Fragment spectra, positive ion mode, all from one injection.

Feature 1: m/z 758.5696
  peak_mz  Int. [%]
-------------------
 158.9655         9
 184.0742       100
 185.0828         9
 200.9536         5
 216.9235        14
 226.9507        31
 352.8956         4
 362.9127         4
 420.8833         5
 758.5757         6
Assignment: PC 34:2, C42H80NO8P, [M+H]+; phosphatidylcholine by its class-specific fragments. RT 727 s.

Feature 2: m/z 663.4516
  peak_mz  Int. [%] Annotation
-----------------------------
 383.1400        12 C22H24O4P+
 384.1421         8
 439.1993        57 C26H32O4P+
 440.2097         9
 495.2633       100 C30H40O4P+
 496.2682        37
 551.3270        72 C34H48O4P+
 552.3370        14
 607.3932        22 C38H56O4P+ (C4H8 lost)
 608.3858        16
Assignment: Tentative: Tris(2,4-di-tert-butylphenyl)phosphate (C42H63O4P, [M+H]+), CC(C)(C)c1ccc(OP(=O)(Oc2ccc(C(C)(C)C)cc2C(C)(C)C)Oc2ccc(C(C)(C)C)cc2C(C)(C)C)c(C(C)(C)C)c1, or a close isomer. Class: Organic acids and derivatives / Organic phosphoric acids and derivatives. RT 590 s.

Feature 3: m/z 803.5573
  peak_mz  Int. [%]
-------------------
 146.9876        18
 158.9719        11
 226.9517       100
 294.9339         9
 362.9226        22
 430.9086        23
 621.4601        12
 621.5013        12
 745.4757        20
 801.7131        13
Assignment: No annotation. RT 718 s.

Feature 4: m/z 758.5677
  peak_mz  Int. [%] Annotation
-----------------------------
 153.0409         8
 158.9651         9
 184.0733       100 C5H15NO4P+
 185.0749        13
 200.9528        12
 216.9173        16
 226.9510        22
 257.2704         7
 477.3175        10
 758.5735         9 C42H81NO8P+ precursor
Assignment: [M+H]+ of PC 34:2, C42H80NO8P (rule-based lipid annotation). Sum composition; the individual chains are not resolved. RT 626 s.

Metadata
Source given for the study: animalia
Instrument: maXis
Preparation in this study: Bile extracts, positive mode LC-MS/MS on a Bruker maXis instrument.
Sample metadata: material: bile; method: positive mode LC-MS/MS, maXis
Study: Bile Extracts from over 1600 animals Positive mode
Keywords: Bile Acids, Animals, Bile Salts
Repository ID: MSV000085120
